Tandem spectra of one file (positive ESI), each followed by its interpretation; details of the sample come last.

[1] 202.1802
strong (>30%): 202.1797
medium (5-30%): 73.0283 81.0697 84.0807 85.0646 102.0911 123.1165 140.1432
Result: C11H24NO2+; most likely C11H23NO2 as [M+H]+. No structure assigned. RT 131 s.
Peak assignments: 73.0283: C3H5O2+; 81.0697: C6H9+; 84.0807: C5H10N+; 85.0646: C5H9O+; 102.0911: C5H12NO+; 123.1165: C9H15+ (loss of C2H9NO2); 140.1432: C9H18N+ (loss of C2H6O2); 202.1797: precursor
Structure candidates for C11H23NO2 [M+H]+, most likely first: 4-Hydroxy-1-(2-hydroxyethyl)-2,2,6,6-tetramethylpiperidine, CC1(C)CC(O)CC(C)(C)N1CCO: 25%; 1-(1-hydroxyethyl)-2,2,6,6-tetramethylpiperidin-4-ol, CC(O)N1C(C)(C)CC(O)CC1(C)C: 13%; something else: 62%

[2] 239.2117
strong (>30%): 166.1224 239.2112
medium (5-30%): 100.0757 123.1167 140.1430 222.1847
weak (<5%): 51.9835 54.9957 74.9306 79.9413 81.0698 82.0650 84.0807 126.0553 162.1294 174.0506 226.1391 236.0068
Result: C14H27N2O+; most likely C14H26N2O as [M+H]+. No structure assigned. RT 124 s.
Peak assignments: 81.0698: C6H9+; 82.0650: C5H8N+; 84.0807: C5H10N+; 100.0757: C5H10NO+; 123.1167: C9H15+; 140.1430: C9H18N+ (loss of C5H9NO); 166.1224: C10H16NO+ (loss of C4H11N); 222.1847: C14H24NO+ (loss of NH3); 239.2112: precursor
Structure candidates for C14H26N2O [M+H]+, most likely first: 1-(2,2,6,6-tetramethylpiperidin-4-yl)piperidin-2-one, CC1(C)CC(N2CCCCC2=O)CC(C)(C)N1: 41%; 3-methyl-N-(2,2,6,6-tetramethylpiperidin-4-yl)but-2-enamide, CC(C)=CC(=O)NC1CC(C)(C)NC(C)(C)C1: 3%; something else: 56%

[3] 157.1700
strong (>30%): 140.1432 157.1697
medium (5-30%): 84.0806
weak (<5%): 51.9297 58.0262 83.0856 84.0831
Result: C9H21N2+; most likely C9H20N2 as [M+H]+. No structure assigned. RT 423 s.
Peak assignments: 83.0856: C6H11+ (loss of C3H10N2); 84.0806: C5H10N+ (loss of C4H11N); 140.1432: C9H18N+ (loss of NH3); 157.1697: precursor
Structure candidates for C9H20N2 [M+H]+, most likely first: 4-Amino-2,2,6,6-tetramethylpyridine, CC1(C)CC(N)CC(C)(C)N1: 16%; something else: 84%

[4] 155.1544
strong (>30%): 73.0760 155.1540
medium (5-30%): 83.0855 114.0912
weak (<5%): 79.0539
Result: Ion formula C9H19N2+; adduct and structure open. Likely class: Organonitrogen compounds. RT 100 s.
Peak assignments: 73.0760: C3H9N2+ (loss of C6H10); 83.0855: C6H11+ (loss of C3H8N2); 155.1540: precursor
Structure candidates for C9H18N2 [M+H]+, most likely first: N'-cyclohexyl-N,N-dimethylmethanimidamide, CN(C)C=NC1CCCCC1: 14%; N'-cyclohexylpropanimidamide, CCC(N)=NC1CCCCC1: 11%; N-cyclohexyl-N-methylethanimidamide, CC(=N)N(C)C1CCCCC1: 3%; something else: 72%

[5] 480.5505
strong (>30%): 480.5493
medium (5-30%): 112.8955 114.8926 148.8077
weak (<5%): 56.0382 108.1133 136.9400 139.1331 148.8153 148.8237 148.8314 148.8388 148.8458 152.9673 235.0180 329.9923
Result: Not annotated. RT 248 s.

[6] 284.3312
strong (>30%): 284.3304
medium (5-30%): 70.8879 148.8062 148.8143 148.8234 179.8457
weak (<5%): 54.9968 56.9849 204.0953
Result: Unassigned. RT 97 s.

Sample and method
Instrument: Thermo Fusion
Method: positive ion mode
Material: metabolite standards
Run type: standard
Title: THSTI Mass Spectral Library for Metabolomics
Tags: metabolomics, standards
